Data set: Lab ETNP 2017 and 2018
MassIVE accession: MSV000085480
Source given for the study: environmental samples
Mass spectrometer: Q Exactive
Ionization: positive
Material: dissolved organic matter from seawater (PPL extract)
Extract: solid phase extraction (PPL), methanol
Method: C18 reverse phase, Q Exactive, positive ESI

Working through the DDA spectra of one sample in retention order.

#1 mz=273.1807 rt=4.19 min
96.0808|54(C6H10N+) 97.0648|3 100.0756|10(C5H10NO+) 111.0441|7(C6H7O2+) 114.0913|100(C6H12NO+) 128.0706|16(C6H10NO2+) 129.0909|35(C7H13O2+) 146.1176|12(C7H16NO2+) 178.1228|13(C11H16NO+ (C2H9NO3 lost)) 180.1382|8(C11H18NO+ (C2H7NO3 lost)) 206.1176|51(C12H16NO2+ (CH9NO2 lost)) 224.1282|88(C12H18NO3+ (CH7NO lost)) 227.1423|2 228.1592|38(C12H22NO3+ (CH3NO lost)) 255.0751|3 256.1541|92(C13H22NO4+ (NH3 lost))
What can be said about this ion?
Ion C13H25N2O4+, likely [M+H]+ of C13H24N2O4; structure open. Likely class: Fatty Acyls.
Ranked candidates for C13H24N2O4 [M+H]+: COC(=O)CCCCCNC(=O)CCCCC(N)=O (in silico) 0.19; something else 0.81

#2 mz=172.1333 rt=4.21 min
81.0700|6(C6H9+ (C3H9NO2 lost)) 83.0857|5(C6H11+ (C3H7NO2 lost)) 85.0650|2 91.0543|4 93.0697|2 95.0855|7(C7H11+ (C2H7NO2 lost)) 109.1012|100(C8H13+ (CH5NO2 lost)) 111.0805|4(C7H11O+ (C2H7NO lost)) 119.0855|8(C9H11+ (2 H2O + NH3 lost)) 130.9665|2 137.0961|7(C9H13O+ (H2O + NH3 lost)) 148.9769|5 155.1066|13(C9H15O2+ (NH3 lost)) 172.1334|3(C9H18NO2+ precursor)
Best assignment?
Ion C9H18NO2+, likely [M+NH4]+ of C9H14O2; structure open.

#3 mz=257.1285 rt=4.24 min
95.0857|2(C7H11+) 123.0807|2(C8H11O+) 133.1013|2(C10H13+) 146.0596|10(C9H8NO+) 150.9233|2 153.0915|2(C9H13O2+) 169.1011|3(C13H13+ (C2H4N2O2 lost)) 171.1169|2(C13H15+ (C2H2N2O2 lost)) 174.0914|4(C11H12NO+ (C4H5NO lost)) 182.0843|3(C12H10N2+•) 184.1120|2(C13H14N+ (C2H3NO2 lost)) 197.1324|3 203.1051|8 212.1068|12(C14H14NO+ (CH3NO lost)) 212.1267|3 214.1229|24(C14H16NO+ (HNCO lost)) 225.1230|2 239.1181|4(C15H15N2O+ (H2O lost)) 257.1284|100(C15H17N2O2+ precursor)
What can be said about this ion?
Ion formula C15H17N2O2+; adduct and structure open.

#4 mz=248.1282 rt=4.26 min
93.0699|7(C7H9+) 119.0856|9(C9H11+) 121.1012|22(C9H13+) 133.1011|2 135.1167|6(C10H15+) 147.1168|100(C11H15+) 149.1325|45(C11H17+ (C3HNO3 lost)) 162.0917|8(C10H12NO+ (C4H6O2 lost)) 175.1119|6(C12H15O+ (C2H3NO2 lost)) 178.1225|5(C11H16NO+ (C3H2O2 lost)) 192.1382|20(C12H18NO+ (C2O2 lost)) 202.1223|8(C13H16NO+ (CH2O2 lost)) 203.1057|9(C13H15O2+ (CH3NO lost)) 220.1335|8(C13H18NO2+ (CO lost)) 230.1183|6(C14H16NO2+ (H2O lost)) 230.1548|4 248.1285|47(C14H18NO3+ precursor)
What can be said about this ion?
Ion formula C14H18NO3+; adduct and structure open.

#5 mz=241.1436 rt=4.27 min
83.0855|3 93.0698|4 95.0855|95(C7H11+) 97.0284|4 107.0852|7(C8H11+) 111.0441|10(C6H7O2+) 113.0960|100(C7H13O+) 119.0856|4 121.0646|7(C8H9O+) 121.1012|4(C9H13+) 123.0802|3 125.0962|3 135.1168|9(C10H15+) 136.1206|3 137.0596|3 159.1171|8(C12H15+ (CH6O4 lost)) 163.1116|4 177.1275|10(C12H17O+ (CH2O2 + H2O lost)) 181.1221|3 205.1226|9(C13H17O2+ (2 H2O lost)) 223.1326|3 241.1423|20(C13H21O4+ precursor)
Best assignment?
Ion C13H21O4+, likely [M+H]+ of C13H20O4; structure open.

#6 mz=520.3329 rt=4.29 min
87.0441|12(C4H7O2+) 89.0597|100(C4H9O2+) 131.0704|3(C6H11O3+) 133.0859|80(C6H13O3+) 177.1119|21(C8H17O4+) 283.1754|2 503.3069|14(C22H47O12+ (NH3 lost))
Best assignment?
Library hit: undecaethylene glycol; C22H46O12; [M+NH4]+; OCCOCCOCCOCCOCCOCCOCCOCCOCCOCCOCCO. Belongs to Organic oxygen compounds > Organooxygen compounds.

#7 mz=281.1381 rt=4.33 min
105.0701|10(C8H9+) 110.0602|8 119.0856|17(C9H11+) 123.0804|9(C8H11O+) 131.0854|8(C10H11+) 133.1011|26(C10H13+) 135.0807|30(C9H11O+) 147.1169|8(C11H15+) 159.1171|8(C12H15+) 161.0962|100(C11H13O+) 171.1163|7(C13H15+) 173.1327|8(C13H17+) 175.1122|34(C12H15O+) 203.1067|34(C13H15O2+ (C2H6O3 lost)) 217.1211|16 221.1168|10(C13H17O3+ (C2H4O2 lost)) 235.1335|10(C14H19O3+ (CH2O2 lost)) 236.1278|18 245.1169|9(C15H17O3+ (2 H2O lost)) 263.1256|48 264.1234|16 281.1400|72(C15H21O5+ precursor)
Annotation?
Ion C15H21O5+, likely [M+H]+ of C15H20O5; structure open.

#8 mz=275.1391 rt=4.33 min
82.0653|11(C5H8N+) 122.0600|23(C7H8NO+) 124.0755|8(C7H10NO+) 126.0914|20(C7H12NO+) 138.0912|10(C8H12NO+) 150.0553|5(C8H8NO2+) 159.1171|3(C12H15+) 160.0758|16(C10H10NO+) 169.1015|3(C13H13+) 176.1074|3(C11H14NO+ (C4H5NO2 lost)) 186.1282|3(C13H16N+ (C2H3NO3 lost)) 188.1070|21(C12H14NO+ (C3H5NO2 lost)) 202.1220|4(C13H16NO+ (C2H3NO2 lost)) 214.1226|64(C14H16NO+ (CH3NO2 lost)) 215.1072|4(C14H15O2+ (CH4N2O lost)) 219.1489|3(C13H19N2O+ (C2O2 lost)) 230.1172|8(C14H16NO2+ (CH3NO lost)) 247.1444|41(C14H19N2O2+ (CO lost)) 257.0921|4 257.1281|39(C15H17N2O2+ (H2O lost)) 257.1537|5 275.1383|100(C15H19N2O3+ precursor)
Best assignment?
Ion formula C15H19N2O3+; adduct and structure open.

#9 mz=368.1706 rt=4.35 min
213.1271|8(C15H17O+) 229.1225|7(C15H17O2+) 241.1224|8(C16H17O2+) 241.1581|8(C17H21O+) 269.1172|16(C17H17O3+ (CH9NO4 lost)) 269.1530|10 271.1321|8(C17H19O3+ (CH7NO4 lost)) 287.1278|45(C17H19O4+ (CH7NO3 lost)) 287.1641|23 297.1128|8(C18H17O4+ (H9NO3 lost)) 305.1390|37(C17H21O5+ (CH5NO2 lost)) 315.1250|40 315.1549|34 315.1949|8 332.1518|10 333.1331|82(C18H21O6+ (H2O + NH3 lost)) 333.1708|45 350.1604|25(C18H24NO6+ (H2O lost)) 350.2339|9 351.1447|100(C18H23O7+ (NH3 lost)) 351.1811|20 368.1729|23(C18H26NO7+ precursor)
Identity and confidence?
Ion formula C18H26NO7+; adduct and structure open.

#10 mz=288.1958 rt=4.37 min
150.1278|40(C10H16N+) 212.1433|1 270.1844|1 288.1953|100(C18H26NO2+ precursor)
Best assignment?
Ion formula C18H26NO2+; adduct and structure open.

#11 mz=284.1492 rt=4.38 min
105.0700|10(C8H9+) 111.0807|28(C7H11O+) 119.0493|10(C8H7O+) 133.1012|64(C10H13+) 137.0597|27(C8H9O2+) 147.1168|44(C11H15+) 159.1168|23(C12H15+) 175.1120|10(C12H15O+) 176.1077|9(C11H14NO+) 179.1067|22(C11H15O2+) 188.1072|9(C12H14NO+ (C2H8O4 lost)) 193.1223|94(C12H17O2+ (C2H5NO3 lost)) 205.1230|8(C13H17O2+ (CH5NO3 lost)) 206.1171|9(C12H16NO2+ (C2H6O3 lost)) 220.1330|9(C13H18NO2+ (CH2O2 + H2O lost)) 224.1285|10(C12H18NO3+ (C2H4O2 lost)) 248.1296|24 249.1128|29(C14H17O4+ (H2O + NH3 lost)) 266.1388|100(C14H20NO4+ (H2O lost)) 266.1697|8 267.1219|82(C14H19O5+ (NH3 lost)) 284.1478|94(C14H22NO5+ precursor)
Identity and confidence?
Ion formula C14H22NO5+; adduct and structure open.

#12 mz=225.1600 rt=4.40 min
98.0965|100(C6H12N+) 100.0758|8(C5H10NO+) 105.0696|3 110.0602|2 111.0441|6(C6H7O2+) 124.0756|5(C7H10NO+) 128.0704|12(C6H10NO2+ (C6H11N lost)) 138.0554|12(C7H8NO2+ (C5H13N lost)) 165.0914|2 166.0862|2 180.1384|28(C11H18NO+ (CH3NO lost)) 197.1647|7(C11H21N2O+ (CO lost)) 208.1334|51(C12H18NO2+ (NH3 lost)) 225.1603|19(C12H21N2O2+ precursor)
Best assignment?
Ion formula C12H21N2O2+; adduct and structure open.

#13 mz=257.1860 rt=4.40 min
81.0701|5(C6H9+) 98.0965|100(C6H12N+) 100.0756|6(C5H10NO+) 111.0442|5(C6H7O2+) 128.0706|9(C6H10NO2+) 130.1225|2 180.1382|5(C11H18NO+ (C2H7NO2 lost)) 208.1333|21(C12H18NO2+ (CH7NO lost)) 212.1645|11(C12H22NO2+ (CH3NO lost)) 222.1497|4 225.1595|5(C12H21N2O2+ (CH4O lost)) 240.1595|14(C13H22NO3+ (NH3 lost))
What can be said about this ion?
Ion C13H25N2O3+, likely [M+H]+ of C13H24N2O3; structure open.

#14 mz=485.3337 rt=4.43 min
83.0857|2 96.0809|7(C6H10N+) 100.0762|3 100.1121|13(C6H14N+) 111.0441|7(C6H7O2+) 114.0914|100(C6H12NO+) 128.0708|15(C6H10NO2+) 182.1543|17(C11H20NO+) 206.1181|6(C12H16NO2+) 209.1649|7(C12H21N2O+) 210.1490|79(C12H20NO2+) 224.1276|10(C12H18NO3+) 227.1760|5(C12H23N2O2+) 228.1593|14(C12H22NO3+) 241.1543|21(C12H21N2O3+) 245.1860|5(C12H25N2O3+) 337.2126|17(C18H29N2O4+) 340.2597|6(C18H34N3O3+) 355.2240|13(C18H31N2O5+) 449.3151|5 467.3224|28(C24H43N4O5+ (H2O lost)) 485.3347|55(C24H45N4O6+ precursor)
Annotation?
Ion C24H45N4O6+, likely [M+H]+ of C24H44N4O6; structure open.

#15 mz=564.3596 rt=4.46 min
87.0442|11(C4H7O2+) 89.0597|100(C4H9O2+) 131.0705|6(C6H11O3+) 133.0859|72(C6H13O3+) 177.1125|18(C8H17O4+) 547.3316|8(C24H51O13+ (NH3 lost))
Best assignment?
Putatively dodecaethylene glycol (C24H50O13, [M+NH4]+): C(COCCOCCOCCOCCOCCOCCO)OCCOCCOCCOCCOCCO

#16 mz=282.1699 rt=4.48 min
83.0493|2 95.0856|13(C7H11+) 100.0757|72(C5H10NO+) 119.0856|2 123.0804|37(C8H11O+) 147.0803|3 147.1169|7(C11H15+) 165.0910|27(C10H13O2+) 183.1016|72(C10H15O3+ (C5H9NO lost)) 205.0858|2 246.1143|3 246.1493|2 247.1334|3(C15H19O3+ (H2O + NH3 lost)) 264.1219|4 264.1603|4(C15H22NO3+ (H2O lost)) 265.1063|2 265.1555|6 282.1707|100(C15H24NO4+ precursor)
What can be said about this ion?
Ion formula C15H24NO4+; adduct and structure open.

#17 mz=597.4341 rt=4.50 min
100.1118|14(C6H14N+) 111.0440|4(C6H7O2+) 128.0708|13(C6H10NO2+) 139.0864|2 140.0710|2 182.1538|21(C11H20NO+) 209.1651|24(C12H21N2O+) 210.1489|100(C12H20NO2+) 226.1900|3 227.1759|14(C12H23N2O2+) 228.1589|12(C12H22NO3+) 244.2021|12(C12H26N3O2+) 309.2544|3 326.2792|2 336.2270|14 337.2111|20 354.2386|11(C18H32N3O4+) 453.3466|8 470.3704|13(C24H48N5O4+) 579.4230|4(C30H55N6O5+ (H2O lost)) 580.4064|37(C30H54N5O6+ (NH3 lost)) 597.4341|50(C30H57N6O6+ precursor)
What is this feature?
Ion C30H57N6O6+, likely [M+H]+ of C30H56N6O6; structure open. Likely class: Fatty Acyls.
Ranked candidates for C30H56N6O6 [M+H]+: NC(=O)CCCCC(=O)NCCCCCCNC(=O)CCCCC(=O)NCCCCCCNC(=O)CCCCC(N)=O (in silico) 0.14; something else 0.86

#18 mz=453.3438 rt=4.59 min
96.0809|2(C6H10N+) 98.0964|2(C6H12N+) 100.1121|14(C6H14N+) 114.0914|10(C6H12NO+) 126.0915|2(C7H12NO+) 192.1382|1 195.1493|2(C11H19N2O+) 196.1696|11(C12H22NO+) 209.1646|7(C12H21N2O+) 210.1493|3(C12H20NO2+) 213.1961|16(C12H25N2O+) 223.1443|3(C12H19N2O2+) 226.1915|5(C12H24N3O+) 228.1595|2(C12H22NO3+) 308.2692|2(C18H34N3O+) 309.2523|3(C18H33N2O2+) 322.2487|11(C18H32N3O2+) 326.2800|12(C18H36N3O2+) 339.2768|2 340.2585|2(C18H34N3O3+) 435.3331|36(C24H43N4O3+ (H2O lost)) 453.3434|100(C24H45N4O4+ precursor)
Identity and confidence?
Ion C24H45N4O4+, likely [M+H]+ of C24H44N4O4; structure open. Likely class: Lactams.
Ranked candidates for C24H44N4O4 [M+H]+: O=C1CCCCCNC(=O)CCCCCNC(=O)CCCCC(=O)NCCCCCCN1 (in silico) 0.09; O=C1CCCCC(=O)NCCCCCCNC(=O)CCCCC(=O)NCCCCCCN1 0.08; O=C1CCCCCNC(=O)CCCCCNC(=O)CCCCCNC(=O)CCCCCN1 0.06; something else 0.77

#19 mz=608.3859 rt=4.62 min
87.0442|8(C4H7O2+) 89.0598|100(C4H9O2+) 133.0860|65(C6H13O3+) 154.0780|4 177.1122|17(C8H17O4+) 318.7386|5 335.1210|4 501.8610|5 507.2195|4 588.7665|4
Which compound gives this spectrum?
[M+NH4]+ of C26H54O14: HO-PEG13-OH, OCCOCCOCCOCCOCCOCCOCCOCCOCCOCCOCCOCCOCCO. Likely class: Organooxygen compounds.
Ranked candidates for C26H54O14 [M+NH4]+: HO-PEG13-OH, OCCOCCOCCOCCOCCOCCOCCOCCOCCOCCOCCOCCOCCO 0.96; something else 0.04

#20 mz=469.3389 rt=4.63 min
81.0701|9(C6H9+) 98.0964|22(C6H12N+) 100.1120|17(C6H14N+) 111.0440|8(C6H7O2+) 116.1069|9(C6H14NO+) 128.0707|14(C6H10NO2+) 182.1540|26(C11H20NO+) 198.1489|29(C11H20NO2+) 209.1648|17(C12H21N2O+) 210.1489|100(C12H20NO2+) 226.1439|53(C12H20NO3+) 227.1755|14(C12H23N2O2+) 228.1595|11(C12H22NO3+) 244.2021|19(C12H26N3O2+) 325.2487|10(C18H33N2O3+) 336.2292|10 337.2121|37(C18H29N2O4+) 342.2753|13(C18H36N3O3+) 354.2390|39(C18H32N3O4+) 451.3271|12(C24H43N4O4+ (H2O lost)) 452.3123|24(C24H42N3O5+ (NH3 lost)) 469.3383|42(C24H45N4O5+ precursor)
Annotation?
Ion C24H45N4O5+, likely [M+H]+ of C24H44N4O5; structure open.
